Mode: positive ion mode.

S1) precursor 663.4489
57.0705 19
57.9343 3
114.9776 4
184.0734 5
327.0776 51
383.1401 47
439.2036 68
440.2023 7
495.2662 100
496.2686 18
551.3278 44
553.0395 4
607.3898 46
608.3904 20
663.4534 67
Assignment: C42H63O4P, [M+H]+: Tris(2,4-di-tert-butylphenyl)phosphate or an isomer (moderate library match). CC(C)(C)c1ccc(OP(=O)(Oc2ccc(C(C)(C)C)cc2C(C)(C)C)Oc2ccc(C(C)(C)C)cc2C(C)(C)C)c(C(C)(C)C)c1. (Organic acids and derivatives / Organic phosphoric acids and derivatives). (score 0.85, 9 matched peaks). Retention time: 8.7 min.
Fragment ions: 327.0776 C18H16O4P+ | 383.1401 C22H24O4P+ | 439.2036 C26H32O4P+ | 495.2662 C30H40O4P+ (loss of C12H24) | 551.3278 C34H48O4P+ (loss of C8H16) | 607.3898 C38H56O4P+ (loss of C4H8) | 663.4534 C42H64O4P+ precursor

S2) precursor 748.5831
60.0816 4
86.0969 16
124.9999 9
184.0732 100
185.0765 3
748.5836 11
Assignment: Level 3: PC 33:0 | C41H82NO8P | [M+H]+. Retention time: 9.1 min.
Fragment ions: 86.0969 C5H12N+ | 124.9999 C2H6O4P+ | 184.0732 C5H15NO4P+ | 748.5836 C41H83NO8P+ precursor

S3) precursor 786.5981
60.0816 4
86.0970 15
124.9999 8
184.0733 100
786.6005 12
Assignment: Level 3: PC 36:2 | C44H84NO8P | [M+H]+. Retention time: 9.0 min.
Fragment ions: 86.0970 C5H12N+ | 124.9999 C2H6O4P+ | 184.0733 C5H15NO4P+ | 786.6005 C44H85NO8P+ precursor

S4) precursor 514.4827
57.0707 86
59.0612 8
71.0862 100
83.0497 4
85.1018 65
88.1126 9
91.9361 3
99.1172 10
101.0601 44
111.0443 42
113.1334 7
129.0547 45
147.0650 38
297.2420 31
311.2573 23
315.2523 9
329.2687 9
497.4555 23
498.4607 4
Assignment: The ion is C31H64NO4+. Class: Fatty Acyls. Retention time: 9.0 min.
Fragment ions: 57.0707 C4H9+ | 71.0862 C5H11+ | 83.0497 C5H7O+ | 85.1018 C6H13+ | 99.1172 C7H15+ | 101.0601 C5H9O2+ | 111.0443 C6H7O2+ | 113.1334 C8H17+ | 129.0547 C6H9O3+ | 147.0650 C6H11O4+ | 315.2523 C18H35O4+ (loss of C13H29N) | 329.2687 C19H37O4+ (loss of C12H27N) | 497.4555 C31H61O4+ (loss of NH3)

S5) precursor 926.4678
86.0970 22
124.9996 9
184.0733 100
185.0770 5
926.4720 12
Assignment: Unknown. Retention time: 8.7 min.

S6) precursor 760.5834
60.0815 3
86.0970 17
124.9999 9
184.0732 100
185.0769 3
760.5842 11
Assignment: Fragments are those of a phosphatidylcholine. Mass fits PC 34:1, C42H82NO8P, as [M+H]+. Sum composition; the individual chains are not resolved. Retention time: 9.0 min.
Fragment ions: 86.0970 C5H12N+ | 124.9999 C2H6O4P+ | 184.0732 C5H15NO4P+ | 760.5842 C42H83NO8P+ precursor

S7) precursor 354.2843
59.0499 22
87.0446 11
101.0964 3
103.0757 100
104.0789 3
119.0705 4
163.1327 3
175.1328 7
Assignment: Likely formula C17H36O6 ([M+NH4]+, ion C17H40NO6+). Class: Organooxygen compounds. Retention time: 9.1 min.
Fragment ions: 59.0499 C3H7O+ | 87.0446 C4H7O2+ | 103.0757 C5H11O2+ | 175.1328 C9H19O3+ (loss of C8H21NO3)
Possible structures for C17H36O6 [M+NH4]+ (probability): CCCCOCCOCCOCOCCOCCOCCCC, p=0.42 | something else, p=0.58

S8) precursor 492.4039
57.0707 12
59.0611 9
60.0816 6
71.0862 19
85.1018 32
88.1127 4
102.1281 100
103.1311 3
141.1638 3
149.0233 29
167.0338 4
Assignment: The ion is C30H54NO4+. Class: Benzene and substituted derivatives. Retention time: 8.9 min.
Fragment ions: 57.0707 C4H9+ | 71.0862 C5H11+ | 85.1018 C6H13+ | 149.0233 C8H5O3+

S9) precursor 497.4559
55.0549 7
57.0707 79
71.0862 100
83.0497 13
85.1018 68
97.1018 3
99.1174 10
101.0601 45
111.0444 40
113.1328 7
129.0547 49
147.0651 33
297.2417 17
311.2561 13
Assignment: The ion is C31H61O4+. Class: Fatty Acyls. Retention time: 8.7 min.
Fragment ions: 55.0549 C4H7+ | 57.0707 C4H9+ | 71.0862 C5H11+ | 83.0497 C5H7O+ | 85.1018 C6H13+ | 99.1174 C7H15+ | 101.0601 C5H9O2+ | 111.0444 C6H7O2+ | 113.1328 C8H17+ | 129.0547 C6H9O3+ | 147.0651 C6H11O4+ | 297.2417 C18H33O3+

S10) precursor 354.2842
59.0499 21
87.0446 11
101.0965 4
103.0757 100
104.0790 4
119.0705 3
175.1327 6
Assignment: Likely formula C17H36O6 ([M+NH4]+, ion C17H40NO6+). Class: Organooxygen compounds. Retention time: 8.9 min.
Fragment ions: 59.0499 C3H7O+ | 87.0446 C4H7O2+ | 103.0757 C5H11O2+ | 175.1327 C9H19O3+ (loss of C8H21NO3)
Possible structures for C17H36O6 [M+NH4]+ (probability): CCCCOCCOCCOCOCCOCCOCCCC, p=0.42 | something else, p=0.58

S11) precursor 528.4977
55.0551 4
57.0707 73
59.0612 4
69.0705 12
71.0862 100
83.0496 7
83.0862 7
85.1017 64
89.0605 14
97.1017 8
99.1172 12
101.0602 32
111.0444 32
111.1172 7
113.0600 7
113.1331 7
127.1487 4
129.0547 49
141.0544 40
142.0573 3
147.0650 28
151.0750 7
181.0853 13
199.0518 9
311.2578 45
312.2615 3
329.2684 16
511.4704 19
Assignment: Likely formula C32H62O4 ([M+NH4]+, ion C32H66NO4+). Class: Fatty Acyls. Retention time: 8.8 min.
Fragment ions: 57.0707 C4H9+ | 69.0705 C5H9+ | 71.0862 C5H11+ | 83.0496 C5H7O+ | 83.0862 C6H11+ | 85.1017 C6H13+ | 97.1017 C7H13+ | 99.1172 C7H15+ | 101.0602 C5H9O2+ | 111.0444 C6H7O2+ | 111.1172 C8H15+ | 113.0600 C6H9O2+ | 113.1331 C8H17+ | 127.1487 C9H19+ | 129.0547 C6H9O3+ | 141.0544 C7H9O3+ | 147.0650 C6H11O4+ | 151.0750 C9H11O2+ | 329.2684 C19H37O4+ (loss of C13H29N)
Possible structures for C32H62O4 [M+NH4]+ (probability): bis(11-methyldodecyl) hexanedioate, CC(C)CCCCCCCCCCOC(=O)CCCCC(=O)OCCCCCCCCCCC(C)C, p=0.23 | ditridecyl hexanedioate, CCCCCCCCCCCCCOC(=O)CCCCC(=O)OCCCCCCCCCCCCC, p=0.06 | bis(3-butylnonyl) hexanedioate, CCCCCCC(CCCC)CCOC(=O)CCCCC(=O)OCCC(CCCC)CCCCCC, p=0.05 | something else, p=0.66

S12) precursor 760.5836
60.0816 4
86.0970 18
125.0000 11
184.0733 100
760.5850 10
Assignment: [M+H]+ of PC 34:1, C42H82NO8P (rule-based lipid annotation). Only the total of carbons and double bonds is known. Retention time: 8.7 min.
Fragment ions: 86.0970 C5H12N+ | 125.0000 C2H6O4P+ | 184.0733 C5H15NO4P+ | 760.5850 C42H83NO8P+ precursor

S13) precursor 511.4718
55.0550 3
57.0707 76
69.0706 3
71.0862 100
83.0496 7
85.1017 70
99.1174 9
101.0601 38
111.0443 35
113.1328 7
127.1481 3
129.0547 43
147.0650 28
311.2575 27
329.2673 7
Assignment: The ion is C32H63O4+. Class: Fatty Acyls. Retention time: 9.0 min.
Fragment ions: 57.0707 C4H9+ | 71.0862 C5H11+ | 83.0496 C5H7O+ | 85.1017 C6H13+ | 99.1174 C7H15+ | 101.0601 C5H9O2+ | 111.0443 C6H7O2+ | 113.1328 C8H17+ | 129.0547 C6H9O3+ | 147.0650 C6H11O4+ | 311.2575 C19H35O3+

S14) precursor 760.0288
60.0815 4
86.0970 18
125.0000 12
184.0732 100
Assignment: Unassigned. Retention time: 8.7 min.

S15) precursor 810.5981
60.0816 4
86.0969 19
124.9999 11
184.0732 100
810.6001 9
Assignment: [M+H]+ of PC 38:4, C46H84NO8P (rule-based lipid annotation). Sum composition; the individual chains are not resolved. Retention time: 8.7 min.
Fragment ions: 86.0969 C5H12N+ | 124.9999 C2H6O4P+ | 184.0732 C5H15NO4P+ | 810.6001 C46H85NO8P+ precursor

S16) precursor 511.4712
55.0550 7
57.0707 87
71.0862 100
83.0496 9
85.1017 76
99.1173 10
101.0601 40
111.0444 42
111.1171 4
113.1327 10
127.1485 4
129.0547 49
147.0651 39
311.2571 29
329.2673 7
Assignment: The ion is C32H63O4+. Class: Fatty Acyls. Retention time: 8.8 min.
Fragment ions: 55.0550 C4H7+ | 57.0707 C4H9+ | 71.0862 C5H11+ | 83.0496 C5H7O+ | 85.1017 C6H13+ | 99.1173 C7H15+ | 101.0601 C5H9O2+ | 111.0444 C6H7O2+ | 111.1171 C8H15+ | 113.1327 C8H17+ | 129.0547 C6H9O3+ | 147.0651 C6H11O4+

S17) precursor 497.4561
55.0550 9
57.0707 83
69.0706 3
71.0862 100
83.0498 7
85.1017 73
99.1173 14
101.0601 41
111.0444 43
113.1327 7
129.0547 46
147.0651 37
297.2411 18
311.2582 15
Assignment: The ion is C31H61O4+. Class: Fatty Acyls. Retention time: 9.0 min.
Fragment ions: 55.0550 C4H7+ | 57.0707 C4H9+ | 71.0862 C5H11+ | 83.0498 C5H7O+ | 85.1017 C6H13+ | 99.1173 C7H15+ | 101.0601 C5H9O2+ | 111.0444 C6H7O2+ | 113.1327 C8H17+ | 129.0547 C6H9O3+ | 147.0651 C6H11O4+ | 311.2582 C19H35O3+ (loss of C12H26O)

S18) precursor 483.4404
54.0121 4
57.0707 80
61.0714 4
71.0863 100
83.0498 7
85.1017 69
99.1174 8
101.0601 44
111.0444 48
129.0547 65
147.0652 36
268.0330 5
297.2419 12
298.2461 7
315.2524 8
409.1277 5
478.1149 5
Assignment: Likely formula C30H58O4 ([M+H]+, ion C30H59O4+). Class: Fatty Acyls. Retention time: 8.6 min.
Fragment ions: 57.0707 C4H9+ | 71.0863 C5H11+ | 83.0498 C5H7O+ | 85.1017 C6H13+ | 99.1174 C7H15+ | 101.0601 C5H9O2+ | 111.0444 C6H7O2+ | 129.0547 C6H9O3+ | 147.0652 C6H11O4+ | 297.2419 C18H33O3+ (loss of C12H26O) | 315.2524 C18H35O4+ (loss of C12H24)
Possible structures for C30H58O4 [M+H]+ (probability): bis(10-methylundecyl) hexanedioate, CC(C)CCCCCCCCCOC(=O)CCCCC(=O)OCCCCCCCCCC(C)C, p=0.24 | didodecyl hexanedioate, CCCCCCCCCCCCOC(=O)CCCCC(=O)OCCCCCCCCCCCC, p=0.09 | bis(2-ethyldecyl) hexanedioate, CCCCCCCCC(CC)COC(=O)CCCCC(=O)OCC(CC)CCCCCCCC, p=0.05 | bis(2-butyloctyl) hexanedioate, CCCCCCC(CCCC)COC(=O)CCCCC(=O)OCC(CCCC)CCCCCC, p=0.04 | something else, p=0.58

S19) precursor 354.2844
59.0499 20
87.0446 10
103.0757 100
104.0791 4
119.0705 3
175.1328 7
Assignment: Likely formula C17H36O6 ([M+NH4]+, ion C17H40NO6+). Class: Organooxygen compounds. Retention time: 8.8 min.
Fragment ions: 59.0499 C3H7O+ | 87.0446 C4H7O2+ | 103.0757 C5H11O2+ | 175.1328 C9H19O3+ (loss of C8H21NO3)
Possible structures for C17H36O6 [M+NH4]+ (probability): CCCCOCCOCCOCOCCOCCOCCCC, p=0.42 | something else, p=0.58

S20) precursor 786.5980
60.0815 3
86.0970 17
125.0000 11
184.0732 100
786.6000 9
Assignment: phosphatidylcholine; PC 36:2; C44H84NO8P; [M+H]+. Only the total of carbons and double bonds is known. Retention time: 8.8 min.
Fragment ions: 86.0970 C5H12N+ | 125.0000 C2H6O4P+ | 184.0732 C5H15NO4P+ | 786.6000 C44H85NO8P+ precursor

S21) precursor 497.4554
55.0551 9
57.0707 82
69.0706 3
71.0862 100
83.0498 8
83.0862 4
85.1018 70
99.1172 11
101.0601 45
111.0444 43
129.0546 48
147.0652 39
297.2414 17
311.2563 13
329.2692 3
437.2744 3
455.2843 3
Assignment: The ion is C31H61O4+. Class: Fatty Acyls. Retention time: 8.9 min.
Fragment ions: 55.0551 C4H7+ | 57.0707 C4H9+ | 71.0862 C5H11+ | 83.0498 C5H7O+ | 85.1018 C6H13+ | 99.1172 C7H15+ | 101.0601 C5H9O2+ | 111.0444 C6H7O2+ | 129.0546 C6H9O3+ | 147.0652 C6H11O4+

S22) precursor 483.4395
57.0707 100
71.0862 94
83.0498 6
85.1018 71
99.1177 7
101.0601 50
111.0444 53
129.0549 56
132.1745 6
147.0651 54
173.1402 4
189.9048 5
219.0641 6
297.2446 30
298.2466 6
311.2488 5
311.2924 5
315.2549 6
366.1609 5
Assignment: Likely formula C30H58O4 ([M+H]+, ion C30H59O4+). Class: Fatty Acyls. Retention time: 9.0 min.
Fragment ions: 57.0707 C4H9+ | 71.0862 C5H11+ | 83.0498 C5H7O+ | 85.1018 C6H13+ | 99.1177 C7H15+ | 101.0601 C5H9O2+ | 111.0444 C6H7O2+ | 129.0549 C6H9O3+ | 147.0651 C6H11O4+ | 297.2446 C18H33O3+ (loss of C12H26O) | 315.2549 C18H35O4+ (loss of C12H24)
Possible structures for C30H58O4 [M+H]+ (probability): bis(10-methylundecyl) hexanedioate, CC(C)CCCCCCCCCOC(=O)CCCCC(=O)OCCCCCCCCCC(C)C, p=0.24 | didodecyl hexanedioate, CCCCCCCCCCCCOC(=O)CCCCC(=O)OCCCCCCCCCCCC, p=0.09 | bis(2-ethyldecyl) hexanedioate, CCCCCCCCC(CC)COC(=O)CCCCC(=O)OCC(CC)CCCCCCCC, p=0.05 | bis(2-butyloctyl) hexanedioate, CCCCCCC(CCCC)COC(=O)CCCCC(=O)OCC(CCCC)CCCCCC, p=0.04 | something else, p=0.58

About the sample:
Species: Homo sapiens
Preparation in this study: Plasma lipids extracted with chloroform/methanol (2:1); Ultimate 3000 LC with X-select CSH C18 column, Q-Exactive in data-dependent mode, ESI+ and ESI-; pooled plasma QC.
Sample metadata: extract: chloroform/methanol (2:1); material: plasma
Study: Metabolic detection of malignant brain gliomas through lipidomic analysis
